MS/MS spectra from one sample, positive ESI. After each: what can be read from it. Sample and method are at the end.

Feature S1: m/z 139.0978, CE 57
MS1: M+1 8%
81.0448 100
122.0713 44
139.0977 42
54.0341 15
The ion is C6H11N4+. Class: Diazines. Estimated probability 1.00. tR 467 s.
Assigned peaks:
  54.0341 = C3H4N+ loss of C3H7N3
  81.0448 = C4H5N2+ loss of C2H6N2
  122.0713 = C6H8N3+ loss of NH3
  139.0977 = C6H11N4+ precursor

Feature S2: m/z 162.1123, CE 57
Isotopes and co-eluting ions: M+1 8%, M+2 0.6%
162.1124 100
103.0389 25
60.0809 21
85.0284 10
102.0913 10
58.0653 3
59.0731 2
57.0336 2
The ion is C7H16NO3+. Estimated probability 1.00. tR 472 s.
Assigned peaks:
  57.0336 = C3H5O+
  58.0653 = C3H8N+
  60.0809 = C3H10N+
  85.0284 = C4H5O2+ loss of C3H11NO
  102.0913 = C5H12NO+ loss of C2H4O2
  103.0389 = C4H7O3+ loss of C3H9N
  162.1124 = C7H16NO3+ precursor

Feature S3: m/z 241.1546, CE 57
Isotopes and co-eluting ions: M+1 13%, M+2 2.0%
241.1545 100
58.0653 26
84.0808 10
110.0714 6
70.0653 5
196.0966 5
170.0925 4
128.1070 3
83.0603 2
The ion is C12H21N2O3+. Class: Carboxylic acids and derivatives. Estimated probability 1.00. tR 442 s.
Assigned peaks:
  58.0653 = C3H8N+
  70.0653 = C4H8N+
  83.0603 = C4H7N2+
  84.0808 = C5H10N+
  128.1070 = C7H14NO+
  196.0966 = C10H14NO3+ loss of C2H7N
  241.1545 = C12H21N2O3+ precursor
Structure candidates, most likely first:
  0.30 N,N-dimethyl-prolyl-proline, C[N+]1(C)CCCC1C(=O)N1CCCC1C(=O)O as [M]+
  0.03 CN(C)CCC=CC(=O)N1CCCC1C(=O)O as [M+H]+ (in silico)
  0.67 none of these

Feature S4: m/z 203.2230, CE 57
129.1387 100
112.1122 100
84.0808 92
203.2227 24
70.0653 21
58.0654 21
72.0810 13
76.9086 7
Neutral formula C10H26N4 ([M+H]+); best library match Spermine, SMILES C(N)CCNCCCCNCCCN. Compound class: Organic nitrogen compounds / Organonitrogen compounds. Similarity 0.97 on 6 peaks. tR 442 s.
Assigned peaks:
  58.0654 = C3H8N+
  70.0653 = C4H8N+
  72.0810 = C4H10N+
  84.0808 = C5H10N+
  129.1387 = C7H17N2+ loss of C3H10N2
  203.2227 = C10H27N4+ precursor

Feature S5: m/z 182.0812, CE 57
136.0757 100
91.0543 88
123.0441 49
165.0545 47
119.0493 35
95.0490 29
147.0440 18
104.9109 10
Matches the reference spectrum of Tyrosine. Formula C9H11NO3, ion [M+H]+, structure C(c1ccc(O)cc1)C(N)C(=O)O. Isomers are not excluded. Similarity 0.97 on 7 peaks. tR 470 s.
Assigned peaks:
  91.0543 = C7H7+ loss of C2H5NO3
  95.0490 = C6H7O+ loss of C3H5NO2
  119.0493 = C8H7O+ loss of CH5NO2
  123.0441 = C7H7O2+ loss of C2H5NO
  136.0757 = C8H10NO+ loss of CH2O2
  147.0440 = C9H7O2+ loss of H2O + NH3
  165.0545 = C9H9O3+ loss of NH3

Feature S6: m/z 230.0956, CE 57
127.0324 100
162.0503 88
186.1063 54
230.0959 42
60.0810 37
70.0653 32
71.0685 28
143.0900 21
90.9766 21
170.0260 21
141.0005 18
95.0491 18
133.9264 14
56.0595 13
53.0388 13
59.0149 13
The ion is C9H16N3O2S+. Class: Carboxylic acids and derivatives. Estimated probability 1.00. tR 471 s.
Assigned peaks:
  53.0388 = C4H5+
  60.0810 = C3H10N+
  70.0653 = C4H8N+
  95.0491 = C6H7O+
  127.0324 = C5H7N2S+
  141.0005 = C6H5O2S+ loss of C3H11N3
  186.1063 = C8H16N3S+ loss of CO2
  230.0959 = C9H16N3O2S+ precursor

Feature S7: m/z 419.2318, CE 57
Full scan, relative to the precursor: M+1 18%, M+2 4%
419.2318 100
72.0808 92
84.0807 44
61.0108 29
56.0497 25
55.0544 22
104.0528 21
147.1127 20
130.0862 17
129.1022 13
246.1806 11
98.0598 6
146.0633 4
Ion C18H35N4O5S+, likely [M+H]+ of C18H34N4O5S; structure open. Class: Polypeptides. Estimated probability 0.98. tR 436 s.
Assigned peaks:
  55.0544 = C4H7+
  56.0497 = C3H6N+
  61.0108 = C2H5S+
  72.0808 = C4H10N+
  84.0807 = C5H10N+
  98.0598 = C5H8NO+
  104.0528 = C4H10NS+
  129.1022 = C6H13N2O+
  130.0862 = C6H12NO2+
  146.0633 = C6H12NOS+
  147.1127 = C6H15N2O2+
  246.1806 = C11H24N3O3+
  419.2318 = C18H35N4O5S+ precursor
Structure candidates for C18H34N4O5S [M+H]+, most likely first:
  0.22 CSCCC(NC(C)=O)C(=O)NC(C(=O)NC(CCCCN)C(=O)O)C(C)C (in silico)
  0.78 none of these

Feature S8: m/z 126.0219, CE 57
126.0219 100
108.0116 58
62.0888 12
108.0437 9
Best structure, with high confidence: Taurine, NCCS(=O)(=O)O (C2H7NO3S, [M+H]+). Estimated probability 0.90. tR 472 s.
Assigned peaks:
  108.0116 = C2H6NO2S+ loss of H2O
  126.0219 = C2H8NO3S+ precursor
Structure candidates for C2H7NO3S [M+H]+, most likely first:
  0.90 Taurine, NCCS(=O)(=O)O
  0.10 none of these

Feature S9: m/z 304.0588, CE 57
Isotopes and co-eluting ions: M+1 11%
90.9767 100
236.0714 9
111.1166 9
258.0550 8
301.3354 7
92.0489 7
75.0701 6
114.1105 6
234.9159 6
No annotation. tR 470 s.

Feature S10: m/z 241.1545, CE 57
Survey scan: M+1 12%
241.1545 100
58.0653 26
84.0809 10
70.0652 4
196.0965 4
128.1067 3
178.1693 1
The ion is C12H21N2O3+. Class: Carboxylic acids and derivatives. Estimated probability 1.00. tR 472 s.
Assigned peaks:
  58.0653 = C3H8N+
  70.0652 = C4H8N+
  84.0809 = C5H10N+
  128.1067 = C7H14NO+
  196.0965 = C10H14NO3+ loss of C2H7N
  241.1545 = C12H21N2O3+ precursor
Structure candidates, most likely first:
  0.30 N,N-dimethyl-prolyl-proline, C[N+]1(C)CCCC1C(=O)N1CCCC1C(=O)O as [M]+
  0.03 CN(C)CCC=CC(=O)N1CCCC1C(=O)O as [M+H]+ (in silico)
  0.67 none of these

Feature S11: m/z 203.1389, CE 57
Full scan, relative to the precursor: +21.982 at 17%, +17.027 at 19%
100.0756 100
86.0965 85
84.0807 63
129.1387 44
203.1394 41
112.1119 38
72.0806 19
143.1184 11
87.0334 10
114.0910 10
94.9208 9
The ion is C9H19N2O3+. Class: Carboxylic acids and derivatives. Estimated probability 1.00. tR 470 s.
Assigned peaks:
  72.0806 = C4H10N+
  84.0807 = C5H10N+
  86.0965 = C5H12N+
  100.0756 = C5H10NO+
  112.1119 = C7H14N+ loss of C2H5NO3
  114.0910 = C6H12NO+ loss of C3H7NO2
  129.1387 = C7H17N2+ loss of C2H2O3
  143.1184 = C7H15N2O+ loss of C2H4O2
  203.1394 = C9H19N2O3+ precursor

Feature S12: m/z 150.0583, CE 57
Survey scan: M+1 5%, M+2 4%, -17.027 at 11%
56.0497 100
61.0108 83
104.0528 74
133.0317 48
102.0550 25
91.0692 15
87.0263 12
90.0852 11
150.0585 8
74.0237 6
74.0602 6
Neutral formula C5H11NO2S ([M+H]+); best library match Methionine, SMILES CSCCC(N)C(=O)O. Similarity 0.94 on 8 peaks. tR 444 s.
Assigned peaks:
  56.0497 = C3H6N+ loss of C2H6O2S
  61.0108 = C2H5S+ loss of C3H7NO2
  74.0237 = C2H4NO2+ loss of C3H8S
  74.0602 = C3H8NO+ loss of C2H4OS
  87.0263 = C4H7S+ loss of CH5NO2
  102.0550 = C4H8NO2+ loss of CH4S
  104.0528 = C4H10NS+ loss of CH2O2
  133.0317 = C5H9O2S+ loss of NH3
  150.0585 = C5H12NO2S+ precursor

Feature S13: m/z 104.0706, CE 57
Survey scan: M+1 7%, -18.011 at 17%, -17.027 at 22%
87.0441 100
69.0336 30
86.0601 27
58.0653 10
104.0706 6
The ion is C4H10NO2+. Estimated probability 1.00. tR 474 s.
Assigned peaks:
  58.0653 = C3H8N+ loss of CH2O2
  69.0336 = C4H5O+ loss of H2O + NH3
  86.0601 = C4H8NO+ loss of H2O
  87.0441 = C4H7O2+ loss of NH3
  104.0706 = C4H10NO2+ precursor

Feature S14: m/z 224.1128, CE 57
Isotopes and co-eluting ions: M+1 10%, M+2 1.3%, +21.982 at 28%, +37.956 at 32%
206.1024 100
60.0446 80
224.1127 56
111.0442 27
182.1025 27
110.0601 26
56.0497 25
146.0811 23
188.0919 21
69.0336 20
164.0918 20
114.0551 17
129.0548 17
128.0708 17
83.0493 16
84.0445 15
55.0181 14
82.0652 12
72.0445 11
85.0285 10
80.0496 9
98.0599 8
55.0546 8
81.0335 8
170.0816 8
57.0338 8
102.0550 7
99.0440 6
Ion C8H18NO6+, likely [M+H]+ of C8H17NO6; structure open. Class: Organooxygen compounds. Estimated probability 0.99. tR 439 s.
Assigned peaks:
  55.0181 = C3H3O+
  55.0546 = C4H7+
  56.0497 = C3H6N+
  57.0338 = C3H5O+
  60.0446 = C2H6NO+
  69.0336 = C4H5O+
  72.0445 = C3H6NO+
  80.0496 = C5H6N+
  81.0335 = C5H5O+
  82.0652 = C5H8N+
  83.0493 = C5H7O+
  84.0445 = C4H6NO+
  85.0285 = C4H5O2+
  98.0599 = C5H8NO+
  99.0440 = C5H7O2+
  102.0550 = C4H8NO2+
  110.0601 = C6H8NO+
  111.0442 = C6H7O2+
  114.0551 = C5H8NO2+
  128.0708 = C6H10NO2+ loss of C2H8O4
  129.0548 = C6H9O3+ loss of C2H9NO3
  146.0811 = C6H12NO3+ loss of C2H6O3
  164.0918 = C6H14NO4+ loss of C2H4O2
  170.0816 = C8H12NO3+ loss of 3 H2O
  182.1025 = C6H16NO5+ loss of C2H2O
  188.0919 = C8H14NO4+ loss of 2 H2O
  206.1024 = C8H16NO5+ loss of H2O
  224.1127 = C8H18NO6+ precursor
Structure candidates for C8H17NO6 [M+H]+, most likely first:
  0.45 N-(1,3,4,5,6-pentahydroxyhexan-2-yl)acetamide, CC(=O)NC(CO)C(O)C(O)C(O)CO
  0.10 N-[(2S,3R,4R,5R)-2,3,4,5,6-pentahydroxyhexyl]acetamide, CC(=O)NCC(O)C(O)C(O)C(O)CO
  0.04 CC(=O)NC(CO)C(O)C(CO)OCO
  0.41 none of these

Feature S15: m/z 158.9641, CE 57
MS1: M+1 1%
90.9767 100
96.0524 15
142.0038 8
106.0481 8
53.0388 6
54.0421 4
No confident match or formula. tR 443 s.

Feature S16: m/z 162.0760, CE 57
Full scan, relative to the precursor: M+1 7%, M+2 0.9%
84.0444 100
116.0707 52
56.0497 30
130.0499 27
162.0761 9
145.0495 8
[M+H]+, C6H11NO4, COC(=O)CCC(N)C(=O)O, Glutamic acid gamma methyl ester [level 2]. tR 458 s.
Assigned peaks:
  56.0497 = C3H6N+
  84.0444 = C4H6NO+ loss of C2H6O3
  116.0707 = C5H10NO2+ loss of CH2O2
  130.0499 = C5H8NO3+ loss of CH4O
  145.0495 = C6H9O4+ loss of NH3
  162.0761 = C6H12NO4+ precursor

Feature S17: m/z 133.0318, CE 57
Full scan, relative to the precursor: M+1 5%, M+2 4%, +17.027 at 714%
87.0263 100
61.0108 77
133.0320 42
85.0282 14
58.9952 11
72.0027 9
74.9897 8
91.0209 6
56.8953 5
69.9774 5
The ion is C5H9O2S+. Estimated probability 1.00. tR 442 s.
Assigned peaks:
  58.9952 = C2H3S+ loss of C3H6O2
  61.0108 = C2H5S+ loss of C3H4O2
  74.9897 = C2H3OS+ loss of C3H6O
  85.0282 = C4H5O2+ loss of CH4S
  87.0263 = C4H7S+ loss of CH2O2
  91.0209 = C3H7OS+ loss of C2H2O
  133.0320 = C5H9O2S+ precursor

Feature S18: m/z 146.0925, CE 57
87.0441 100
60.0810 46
The ion is C5H12N3O2+. Estimated probability 1.00. tR 443 s.
Assigned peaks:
  60.0810 = C3H10N+ loss of C2H2N2O2
  87.0441 = C4H7O2+ loss of CH5N3
Structure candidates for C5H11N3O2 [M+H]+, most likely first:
  0.26 4-guanidinobutanoic acid, NC(N)=NCCCC(=O)O
  0.74 none of these

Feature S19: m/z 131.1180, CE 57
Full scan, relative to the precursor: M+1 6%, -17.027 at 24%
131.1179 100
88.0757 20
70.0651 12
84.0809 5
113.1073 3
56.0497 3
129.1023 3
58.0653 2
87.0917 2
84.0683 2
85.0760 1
Tentative: 1-Piperazineethanol (C6H14N2O, [M+H]+), N1CCN(CCO)CC1, or a close isomer. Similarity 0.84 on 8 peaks. tR 441 s.
Assigned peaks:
  56.0497 = C3H6N+ loss of C3H9NO
  58.0653 = C3H8N+ loss of C3H7NO
  70.0651 = C4H8N+ loss of C2H7NO
  84.0809 = C5H10N+ loss of CH5NO
  88.0757 = C4H10NO+ loss of C2H5N
  113.1073 = C6H13N2+ loss of H2O
  131.1179 = C6H15N2O+ precursor

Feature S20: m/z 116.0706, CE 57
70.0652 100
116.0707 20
The ion is C5H10NO2+. Class: Carboxylic acids and derivatives. Possibly formed in the source. Estimated probability 1.00. tR 463 s.
Assigned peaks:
  70.0652 = C4H8N+ loss of CH2O2
  116.0707 = C5H10NO2+ precursor

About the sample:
Organism or sample type: Homo sapiens
Acquired on: Thermo Q Exactive HF hybrid Orbitrap
Run details: treatment: mock infection (DMEM only); time: 4 days; material: A549 cells; strain: A549; genotype: Human
Project: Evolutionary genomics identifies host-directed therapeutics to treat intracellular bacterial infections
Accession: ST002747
